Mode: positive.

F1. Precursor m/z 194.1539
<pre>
m/z 84.0809 i 999 label C5H10N+
m/z 107.0491 i 113 label C7H7O+
m/z 135.0440 i 896
m/z 188.9247 i 64
m/z 194.1537 i 64 label C12H20NO+ precursor
</pre>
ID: Ion formula C12H20NO+; adduct and structure open. Confidence 0.94. Elutes at 437 s.

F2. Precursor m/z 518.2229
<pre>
m/z 73.0287 i 146 label C3H5O2+
m/z 84.0810 i 97 label C5H10N+
m/z 85.0284 i 55 label C4H5O2+
m/z 115.0540 i 43 label C9H7+
m/z 133.0648 i 243 label C9H9O+
m/z 161.0598 i 252 label C10H9O2+
m/z 193.0859 i 313 label C11H13O3+
m/z 224.1282 i 835 label C12H18NO3+
m/z 386.1810 i 180 label C18H28NO8+
m/z 518.2230 i 999 label C23H36NO12+ precursor
</pre>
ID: Ion formula C23H36NO12+; adduct and structure open. Confidence 0.93. Elutes at 438 s.

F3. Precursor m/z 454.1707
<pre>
m/z 73.0287 i 120 label C3H5O2+
m/z 85.0285 i 60 label C4H5O2+
m/z 142.0651 i 160 label C10H8N+
m/z 144.0807 i 74 label C10H10N+
m/z 160.0757 i 543 label C10H10NO+
m/z 322.1282 i 999 label C16H20NO6+
m/z 454.1707 i 272 label C21H28NO10+ precursor
</pre>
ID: Ion formula C21H28NO10+; adduct and structure open. Confidence 0.96. Elutes at 438 s.

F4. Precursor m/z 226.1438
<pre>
m/z 84.0809 i 25 label C5H10N+
m/z 91.0542 i 44 label C7H7+
m/z 93.0699 i 140 label C7H9+
m/z 110.0963 i 22 label C7H12N+
m/z 122.0962 i 24 label C8H12N+
m/z 124.1121 i 142 label C8H14N+
m/z 134.0811 i 21 label C5H12NO3+
m/z 166.1227 i 82 label C10H16NO+
m/z 208.1328 i 30 label C12H18NO2+
m/z 226.1438 i 999 label C12H20NO3+ precursor
</pre>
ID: Ion formula C12H20NO3+; adduct and structure open. Confidence 0.99. Elutes at 440 s.

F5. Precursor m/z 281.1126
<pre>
m/z 72.0810 i 352 label C4H10N+
m/z 121.0285 i 124 label C7H5O2+
m/z 165.0183 i 193 label C8H5O4+
m/z 180.1382 i 145
m/z 193.0132 i 999 label C9H5O5+
m/z 200.9836 i 179
m/z 222.1491 i 137
m/z 223.1525 i 140
m/z 264.0863 i 666 label C13H14NO5+
m/z 281.1126 i 278 label C13H17N2O5+ precursor
</pre>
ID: C13H17N2O5+; most likely C13H16N2O5 as [M+H]+. No structure assigned. Likely class: Benzene and substituted derivatives. Confidence 0.94. Elutes at 442 s.
Ranked candidates for C13H16N2O5 [M+H]+: NCCCCNC(=O)c1cc(C(=O)O)cc(C(=O)O)c1 (in silico) 0.15; NCCCCNC(=O)c1c(O)cc(=O)c(O)cc1C=O (in silico) 0.03; something else 0.82

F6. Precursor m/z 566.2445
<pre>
m/z 79.0544 i 90 label C6H7+
m/z 83.0492 i 492 label C5H7O+
m/z 97.0284 i 98 label C5H5O2+
m/z 98.0600 i 99 label C5H8NO+
m/z 101.0597 i 123 label C5H9O2+
m/z 125.0597 i 444 label C7H9O2+
m/z 142.0863 i 999 label C7H12NO2+
m/z 160.0968 i 982 label C7H14NO3+
m/z 227.0915 i 178 label C11H15O5+
m/z 245.1018 i 143 label C11H17O6+
</pre>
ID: Ion formula C24H40NO14+; adduct and structure open. Confidence 0.99. Elutes at 447 s.

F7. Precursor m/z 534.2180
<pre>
m/z 73.0286 i 72 label C3H5O2+
m/z 84.0809 i 86
m/z 145.0281 i 46 label C9H5O2+
m/z 159.0442 i 51 label C10H7O2+
m/z 177.0546 i 259 label C10H9O3+
m/z 191.0701 i 116 label C11H11O3+
m/z 209.0808 i 160 label C11H13O4+
m/z 240.1230 i 999 label C12H18NO4+
m/z 307.1757 i 225 label C14H27O7+
m/z 534.2167 i 277 label C23H36NO13+ precursor
</pre>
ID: Level 4: C23H36NO13+. Elutes at 447 s.

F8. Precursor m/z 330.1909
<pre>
m/z 84.0809 i 999 label C5H10N+
m/z 112.1120 i 252 label C7H14N+
m/z 113.1154 i 42
m/z 129.1385 i 119
m/z 184.1695 i 93 label C11H22NO+
m/z 284.1850 i 48 label C15H26NO4+
m/z 330.1908 i 281 label C16H28NO6+ precursor
</pre>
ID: Ion formula C16H28NO6+; adduct and structure open. Confidence 0.92. Elutes at 448 s.

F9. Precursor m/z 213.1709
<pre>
m/z 72.0810 i 116 label C4H10N+
m/z 83.0492 i 663 label C5H7O+
m/z 112.0757 i 59 label C6H10NO+
m/z 114.1026 i 172 label C5H12N3+
m/z 115.0866 i 235 label C5H11N2O+
m/z 125.0056 i 140
m/z 153.1386 i 512 label C9H17N2+
m/z 154.1226 i 817 label C9H16NO+
m/z 196.1445 i 563 label C10H18N3O+
m/z 213.1713 i 999 label C10H21N4O+ precursor
</pre>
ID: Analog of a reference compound (CCCCCCC(=O)NCCCCN=C(N)N); mass difference -30.0470, -C2H6. Formula C10H20N4O, [M+H]+. Treat the relationship as a lead only. Elutes at 449 s.

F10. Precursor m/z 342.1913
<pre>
m/z 93.0699 i 42 label C7H9+
m/z 96.0807 i 33 label C6H10N+
m/z 110.0964 i 67 label C7H12N+
m/z 124.1120 i 388 label C8H14N+
m/z 166.1227 i 86 label C10H16NO+
m/z 208.1332 i 28 label C12H18NO2+
m/z 226.1438 i 677 label C12H20NO3+
m/z 238.1436 i 33 label C13H20NO3+
m/z 342.1912 i 999 label C17H28NO6+ precursor
</pre>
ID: Formula only (level 4): ion C17H28NO6+; adduct uncertain. Elutes at 450 s.

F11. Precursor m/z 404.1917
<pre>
m/z 81.0337 i 126 label C5H5O+
m/z 83.0493 i 741 label C5H7O+
m/z 84.0809 i 140 label C5H10N+
m/z 97.0284 i 126 label C5H5O2+
m/z 101.0597 i 146 label C5H9O2+
m/z 125.0597 i 451 label C7H9O2+
m/z 142.0863 i 999 label C7H12NO2+
m/z 160.0969 i 551 label C7H14NO3+
m/z 227.0915 i 234 label C11H15O5+
m/z 245.1019 i 126 label C11H17O6+
</pre>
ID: The ion is best explained as C18H30NO9+. Elutes at 452 s.

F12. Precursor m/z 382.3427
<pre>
m/z 100.1120 i 999 label C6H14N+
m/z 126.1277 i 57 label C8H16N+
m/z 364.3323 i 215 label C22H42N3O+
m/z 382.3428 i 263 label C22H44N3O2+ precursor
</pre>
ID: C22H44N3O2+; most likely C22H43N3O2 as [M+H]+. No structure assigned. Confidence 0.82. Elutes at 452 s.

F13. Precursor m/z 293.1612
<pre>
m/z 72.0810 i 99 label C4H10N+
m/z 102.0914 i 276 label C5H12NO+
m/z 114.1026 i 251 label C5H12N3+
m/z 123.1168 i 149 label C9H15+
m/z 145.0496 i 109
m/z 163.0391 i 999 label C9H7O3+
m/z 193.1386 i 183
m/z 202.1074 i 191
m/z 276.1341 i 118 label C14H18N3O3+
m/z 293.1608 i 573 label C14H21N4O3+ precursor
</pre>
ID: C14H21N4O3+; most likely C14H20N4O3 as [M+H]+. No structure assigned. Likely class: Cinnamic acids and derivatives. Confidence 0.93. Elutes at 457 s.
Ranked candidates for C14H20N4O3 [M+H]+: Caffeoylagmatine, NC(N)=NCCCCNC(=O)C=Cc1ccc(O)c(O)c1 0.53; NCCCCN=C(N)NC(=O)C=Cc1ccc(O)c(O)c1 0.04; something else 0.43

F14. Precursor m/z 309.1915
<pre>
m/z 72.0811 i 235 label C4H10N+
m/z 84.0809 i 74 label C5H10N+
m/z 114.1027 i 245 label C5H12N3+
m/z 115.0866 i 111 label C5H11N2O+
m/z 137.0598 i 496 label C8H9O2+
m/z 179.0714 i 141
m/z 249.1596 i 130 label C14H21N2O2+
m/z 250.1438 i 365 label C14H20NO3+
m/z 292.1654 i 213 label C15H22N3O3+
m/z 309.1919 i 999 label C15H25N4O3+ precursor
</pre>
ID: C15H25N4O3+; most likely C15H24N4O3 as [M+H]+. No structure assigned. Confidence 0.95. Elutes at 460 s.
Ranked candidates for C15H24N4O3 [M+H]+: COc1cc(CCC(=O)NCCCCNC(=N)N)ccc1O (in silico) 0.13; COc1ccc(CCC(=O)NCCCCNC(=N)N)cc1O (in silico) 0.07; something else 0.80

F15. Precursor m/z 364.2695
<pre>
m/z 79.0544 i 77 label C6H7+
m/z 81.0700 i 213 label C6H9+
m/z 84.0809 i 391 label C5H10N+
m/z 91.0543 i 73 label C7H7+
m/z 93.0699 i 75 label C7H9+
m/z 95.0855 i 97 label C7H11+
m/z 99.0805 i 82 label C6H11O+
m/z 310.2374 i 75 label C18H32NO3+
m/z 328.2480 i 248 label C18H34NO4+
m/z 346.2591 i 999 label C18H36NO5+
</pre>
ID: C18H38NO6+; most likely C18H37NO6 as [M+H]+. No structure assigned. Confidence 0.97. Elutes at 462 s.

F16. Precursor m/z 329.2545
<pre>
m/z 72.0811 i 201 label C4H10N+
m/z 153.1023 i 205 label C8H13N2O+
m/z 178.1227 i 51 label C11H16NO+
m/z 196.1333 i 60 label C11H18NO2+
m/z 237.1962 i 143 label C14H25N2O+
m/z 238.1802 i 282 label C14H24NO2+
m/z 255.2066 i 51 label C14H27N2O2+
m/z 294.2170 i 66 label C16H28N3O2+
m/z 311.2436 i 999 label C16H31N4O2+
m/z 329.2549 i 176 label C16H33N4O3+ precursor
</pre>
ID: Tentative composition C16H33N4O3+. Confidence 0.89. Elutes at 463 s.

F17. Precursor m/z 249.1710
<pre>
m/z 72.0811 i 155 label C4H10N+
m/z 91.0542 i 76 label C7H7+
m/z 105.0335 i 542 label C7H5O+
m/z 114.1025 i 83 label C5H12N3+
m/z 175.1231 i 215 label C11H15N2+
m/z 176.1071 i 501 label C11H14NO+
m/z 189.1388 i 228 label C12H17N2+
m/z 190.1227 i 419 label C12H16NO+
m/z 232.1446 i 262 label C13H18N3O+
m/z 249.1717 i 999 label C13H21N4O+ precursor
</pre>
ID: C13H21N4O+; most likely C13H20N4O as [M+H]+. No structure assigned. Likely class: Benzene and substituted derivatives. Confidence 0.89. Elutes at 469 s.

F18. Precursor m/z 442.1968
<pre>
m/z 72.0811 i 96 label C4H10N+
m/z 119.0730 i 582 label C8H9N+•
m/z 134.0600 i 96 label C8H8NO+
m/z 252.1018 i 147 label C16H14NO2+
m/z 254.1174 i 207 label C16H16NO2+
m/z 269.1282 i 419 label C16H17N2O2+
m/z 298.1069 i 118 label C17H16NO4+
m/z 315.1333 i 999 label C17H19N2O4+
m/z 414.2025 i 191 label C22H28N3O5+
m/z 425.1708 i 65 label C23H25N2O6+
</pre>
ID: C23H28N3O6+; most likely C23H27N3O6 as [M+H]+. No structure assigned. Likely class: Carboxylic acids and derivatives. Confidence 0.98. Elutes at 471 s.
Ranked candidates for C23H27N3O6 [M+H]+: CC(C)C1NC(=O)C(N)Cc2ccc(O)c(c2)Oc2ccc(cc2)CC(C(=O)O)NC1=O (in silico) 0.17; something else 0.83

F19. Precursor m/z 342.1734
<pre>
m/z 84.0809 i 403 label C5H10N+
m/z 105.0699 i 344 label C8H9+
m/z 143.0853 i 999 label C11H11+
m/z 145.0286 i 352 label C9H5O2+
m/z 157.1014 i 649 label C12H13+
m/z 175.1482 i 406 label C13H19+
m/z 177.0547 i 612 label C10H9O3+
m/z 183.1169 i 392 label C14H15+
m/z 185.1325 i 999 label C14H17+
m/z 203.1432 i 892 label C14H19O+
</pre>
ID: Tentative composition C17H28NO4S+. Confidence 0.54. Elutes at 472 s.

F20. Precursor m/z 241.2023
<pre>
m/z 72.0811 i 255 label C4H10N+
m/z 114.0914 i 112 label C6H12NO+
m/z 126.0914 i 240 label C7H12NO+
m/z 129.1023 i 134 label C6H13N2O+
m/z 167.1544 i 297 label C10H19N2+
m/z 168.1384 i 809 label C10H18NO+
m/z 185.1648 i 118 label C10H21N2O+
m/z 210.1603 i 191 label C11H20N3O+
m/z 224.1760 i 191 label C12H22N3O+
m/z 241.2025 i 999 label C12H25N4O+ precursor
</pre>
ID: C12H25N4O+; most likely C12H24N4O as [M+H]+. No structure assigned. Confidence 0.74. Elutes at 474 s.

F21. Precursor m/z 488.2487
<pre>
m/z 83.0493 i 55 label C5H7O+
m/z 84.0809 i 97 label C5H10N+
m/z 124.1122 i 531 label C8H14N+
m/z 142.0864 i 68 label C7H12NO2+
m/z 166.1230 i 52 label C10H16NO+
m/z 222.1492 i 80 label C13H20NO2+
m/z 226.1439 i 94 label C12H20NO3+
m/z 326.1961 i 66 label C17H28NO5+
m/z 388.1967 i 292 label C18H30NO8+
m/z 488.2489 i 999 label C23H38NO10+ precursor
</pre>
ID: Ion formula C23H38NO10+; adduct and structure open. Confidence 0.91. Elutes at 475 s.

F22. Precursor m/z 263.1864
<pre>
m/z 72.0811 i 212 label C4H10N+
m/z 91.0543 i 128 label C7H7+
m/z 120.0808 i 178 label C8H10N+
m/z 129.1022 i 105 label C6H13N2O+
m/z 189.1389 i 382 label C12H17N2+
m/z 190.1227 i 835 label C12H16NO+
m/z 207.1499 i 157 label C12H19N2O+
m/z 232.1450 i 130 label C13H18N3O+
m/z 246.1599 i 125 label C14H20N3O+
m/z 263.1866 i 999 label C14H23N4O+ precursor
</pre>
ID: C14H23N4O+; most likely C14H22N4O as [M+H]+. No structure assigned. Likely class: Benzene and substituted derivatives. Confidence 0.82. Elutes at 475 s.

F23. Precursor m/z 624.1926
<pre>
m/z 117.0335 i 75 label C8H5O+
m/z 124.0394 i 179 label C6H6NO2+
m/z 145.0285 i 362 label C9H5O2+
m/z 177.0547 i 999 label C10H9O3+
m/z 321.0970 i 54 label C16H17O7+
</pre>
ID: Ion formula C28H34NO15+; adduct and structure open. Confidence 0.96. Elutes at 475 s.

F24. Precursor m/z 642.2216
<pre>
m/z 91.0542 i 205 label C7H7+
m/z 119.0492 i 595 label C8H7O+
m/z 137.0597 i 633 label C8H9O2+
m/z 147.0441 i 293 label C9H7O2+
m/z 151.0754 i 556 label C9H11O2+
m/z 161.0598 i 582 label C10H9O2+
m/z 179.0703 i 999 label C10H11O3+
m/z 187.0754 i 243 label C12H11O2+
m/z 193.0318 i 297 label C10H9O2S+
m/z 311.1270 i 285 label C19H19O4+
</pre>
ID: Ion formula C29H40NO13S+; adduct and structure open. Confidence 0.92. Elutes at 476 s.

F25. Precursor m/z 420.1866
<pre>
m/z 83.0493 i 999 label C5H7O+
m/z 84.0445 i 130 label C4H6NO+
m/z 85.0285 i 71 label C4H5O2+
m/z 98.0601 i 206 label C5H8NO+
m/z 100.0393 i 165 label C4H6NO2+
m/z 140.0706 i 167 label C7H10NO2+
m/z 158.0814 i 644 label C7H12NO3+
m/z 176.0919 i 739 label C7H14NO4+
m/z 240.1232 i 260 label C12H18NO4+
m/z 258.1335 i 420 label C12H20NO5+
</pre>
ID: Ion formula C18H30NO10+; adduct and structure open. Confidence 1.00. Elutes at 482 s.

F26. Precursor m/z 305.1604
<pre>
m/z 70.0655 i 999 label C4H8N+
m/z 112.0870 i 521 label C5H10N3+
m/z 177.0548 i 53 label C10H9O3+
m/z 305.1595 i 136 label C15H21N4O3+ precursor
</pre>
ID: Tentative composition C15H21N4O3+. Confidence 0.54. Elutes at 483 s.
Ranked candidates for C15H20N4O3 [M+H]+: COc1cc(C=CC(=O)NC2CCCN2C(=N)N)ccc1O (in silico) 0.13; something else 0.87

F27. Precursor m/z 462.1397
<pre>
m/z 81.0337 i 44 label C5H5O+
m/z 117.0335 i 81 label C8H5O+
m/z 124.0394 i 668 label C6H6NO2+
m/z 145.0285 i 413 label C9H5O2+
m/z 177.0547 i 999 label C10H9O3+
m/z 321.0966 i 69 label C16H17O7+
</pre>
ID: Ion formula C22H24NO10+; adduct and structure open. Likely class: Cinnamic acids and derivatives. Confidence 0.96. Elutes at 490 s.

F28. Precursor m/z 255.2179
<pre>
m/z 72.0811 i 229 label C4H10N+
m/z 114.1027 i 92 label C5H12N3+
m/z 129.1023 i 107 label C6H13N2O+
m/z 140.1071 i 192 label C8H14NO+
m/z 181.1701 i 277 label C11H21N2+
m/z 182.1541 i 697 label C11H20NO+
m/z 199.1807 i 113 label C11H23N2O+
m/z 224.1760 i 152 label C12H22N3O+
m/z 238.1917 i 159 label C13H24N3O+
m/z 255.2180 i 999 label C13H27N4O+ precursor
</pre>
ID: Ion formula C13H27N4O+; adduct and structure open. Confidence 0.91. Elutes at 491 s.

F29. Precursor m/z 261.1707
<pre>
m/z 72.0810 i 57 label C4H10N+
m/z 103.0542 i 79 label C8H7+
m/z 114.1027 i 295 label C5H12N3+
m/z 115.0867 i 136 label C5H11N2O+
m/z 131.0492 i 999 label C9H7O+
m/z 201.1387 i 239 label C13H17N2+
m/z 202.1227 i 348 label C13H16NO+
m/z 244.1443 i 269 label C14H18N3O+
m/z 261.1709 i 848 label C14H21N4O+ precursor
</pre>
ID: C14H21N4O+; most likely C14H20N4O as [M+H]+. No structure assigned. Confidence 0.99. Elutes at 494 s.
Ranked candidates for C14H20N4O [M+H]+: N-[4-(diaminomethylideneamino)butyl]-3-phenylprop-2-enamide, N=C(N)NCCCCNC(=O)C=Cc1ccccc1 (in silico) 0.23; something else 0.77

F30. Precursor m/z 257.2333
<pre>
m/z 72.0811 i 202 label C4H10N+
m/z 95.0856 i 214 label C7H11+
m/z 114.1027 i 88 label C5H12N3+
m/z 129.1023 i 96 label C6H13N2O+
m/z 183.1858 i 216 label C11H23N2+
m/z 184.1698 i 659 label C11H22NO+
m/z 201.1962 i 107 label C11H25N2O+
m/z 226.1917 i 118 label C12H24N3O+
m/z 240.2075 i 125 label C13H26N3O+
m/z 257.2337 i 999 label C13H29N4O+ precursor
</pre>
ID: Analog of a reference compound (CCCCCCC(=O)NCCCCN=C(N)N); mass difference +14.0157, +CH2. That gives C13H28N4O ([M+H]+). Probably one more CH2 (methylated form or homolog); the site is not known. The formula is firmer than the structure. Elutes at 500 s.

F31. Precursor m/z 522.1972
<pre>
m/z 84.0810 i 138 label C5H10N+
m/z 117.0336 i 47 label C8H5O+
m/z 145.0285 i 361 label C9H5O2+
m/z 175.0755 i 73 label C11H11O2+
m/z 177.0548 i 999 label C10H9O3+
m/z 218.0815 i 118 label C12H12NO3+
m/z 342.1341 i 216 label C19H20NO5+
</pre>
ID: C25H32NO11+; most likely C25H31NO11 as [M+H]+. No structure assigned. Confidence 0.95. Elutes at 501 s.
Ranked candidates for C25H31NO11 [M+H]+: COc1cc(C=CC(=O)NCC(OC2OC(CO)C(O)C(O)C2O)c2ccc(O)c(OC)c2)ccc1O (in silico) 0.12; something else 0.88

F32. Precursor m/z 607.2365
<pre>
m/z 84.0808 i 21
m/z 189.0523 i 259 label C9H10NaO3+
m/z 190.0601 i 24
m/z 429.1531 i 27 label C21H26NaO8+
m/z 444.1763 i 34 label C22H29NaO8+•
m/z 445.1837 i 243 label C22H30NaO8+
m/z 607.2368 i 999 label C28H40NaO13+ precursor
</pre>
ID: C28H40NaO13+; most likely C28H40O13 as [M+Na]+. No structure assigned. Likely class: Lignan glycosides. Confidence 0.97. Elutes at 503 s.
Ranked candidates for C28H40O13 [M+Na]+: COc1cc(CC(CO)C(CO)Cc2cc(OC)c(OC3OC(CO)C(O)C(O)C3O)c(OC)c2)cc(OC)c1O 0.45; COCC(Cc1cc(OC)c(O)c(OC)c1)C(COC1OC(CO)C(O)C(O)C1O)Cc1cc(O)c(O)c(OC)c1 0.04; COc1cc(CC(CO)C(COC2OC(CO)C(O)C(O)C2O)Cc2cc(OC)c(O)c(OC)c2)cc(OC)c1O 0.03; something else 0.48

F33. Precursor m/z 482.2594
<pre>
m/z 73.0287 i 236 label C3H5O2+
m/z 84.0810 i 235
m/z 85.0286 i 376 label C4H5O2+
m/z 93.0700 i 999 label C7H9+
m/z 97.0285 i 299 label C5H5O2+
m/z 107.0856 i 785 label C8H11+
m/z 115.0391 i 180 label C5H7O3+
m/z 127.0391 i 158 label C6H7O3+
m/z 135.1169 i 975 label C10H15+
m/z 145.0496 i 218 label C6H9O4+
</pre>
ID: Ion formula C21H40NO11+; adduct and structure open. Likely class: Prenol lipids. Confidence 1.00. Elutes at 504 s.

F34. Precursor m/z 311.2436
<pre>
m/z 72.0811 i 136 label C4H10N+
m/z 84.0809 i 999 label C5H10N+
m/z 153.1024 i 115 label C8H13N2O+
m/z 177.0547 i 93
m/z 219.1861 i 74 label C14H23N2+
m/z 220.1699 i 97 label C14H22NO+
m/z 237.1963 i 96 label C14H25N2O+
m/z 238.1804 i 170 label C14H24NO2+
m/z 293.2332 i 234 label C16H29N4O+
m/z 311.2435 i 794 label C16H31N4O2+ precursor
</pre>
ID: C16H31N4O2+; most likely C16H30N4O2 as [M+H]+. No structure assigned. Confidence 0.78. Elutes at 505 s.

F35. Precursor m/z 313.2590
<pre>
m/z 72.0810 i 150 label C4H10N+
m/z 153.1024 i 224 label C8H13N2O+
m/z 180.1383 i 181 label C11H18NO+
m/z 219.1858 i 68 label C14H23N2+
m/z 221.2015 i 177 label C14H25N2+
m/z 222.1854 i 326 label C14H24NO+
m/z 264.2071 i 64 label C15H26N3O+
m/z 278.2224 i 81 label C16H28N3O+
m/z 295.2487 i 999 label C16H31N4O+
m/z 313.2589 i 67 label C16H33N4O2+ precursor
</pre>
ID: Ion C16H33N4O2+; neutral C16H32N4O2, RDBE 3; structure open. Elutes at 515 s.

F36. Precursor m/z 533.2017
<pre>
m/z 85.0285 i 179 label C4H5O2+
m/z 107.0492 i 178 label C7H7O+
m/z 167.0704 i 999 label C9H11O3+
m/z 175.0755 i 439 label C11H11O2+
m/z 187.0753 i 176 label C12H11O2+
m/z 193.0860 i 167 label C11H13O3+
m/z 321.1113 i 145 label C20H17O4+
m/z 353.1388 i 196 label C21H21O5+
m/z 380.2801 i 190
m/z 398.2904 i 825
</pre>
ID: Ion formula C27H33O11+; adduct and structure open. Confidence 1.00. Elutes at 522 s.

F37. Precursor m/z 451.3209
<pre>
m/z 95.0856 i 380 label C7H11+
m/z 107.0855 i 463 label C8H11+
m/z 119.0856 i 615 label C9H11+
m/z 121.1012 i 434 label C9H13+
m/z 145.1012 i 460 label C11H13+
m/z 159.1169 i 444 label C12H15+
m/z 187.1482 i 450 label C14H19+
m/z 201.1639 i 372 label C15H21+
m/z 405.3157 i 807 label C29H41O+
m/z 451.3221 i 999 label C30H43O3+ precursor
</pre>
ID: Ion formula C30H43O3+; adduct and structure open. Confidence 1.00. Elutes at 525 s.

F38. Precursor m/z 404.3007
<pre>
m/z 72.0446 i 44 label C3H6NO+
m/z 95.0855 i 50 label C7H11+
m/z 156.1385 i 591 label C9H18NO+
m/z 174.1490 i 999 label C9H20NO2+
m/z 293.2106 i 45 label C18H29O3+
m/z 386.2906 i 44 label C21H40NO5+
m/z 404.3014 i 126 label C21H42NO6+ precursor
</pre>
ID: Tentative composition C21H42NO6+. This ion alone may not settle the call. Confidence 0.71. Elutes at 527 s.

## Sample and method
Source: Solanum lycopersicum
Instrument: Q Exactive
Preparation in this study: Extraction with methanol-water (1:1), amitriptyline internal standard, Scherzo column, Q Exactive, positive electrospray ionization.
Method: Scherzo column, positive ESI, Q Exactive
Extract: methanol-water (1:1)
Material: Roots
Dataset: Tomato Endophyte Positive Mode
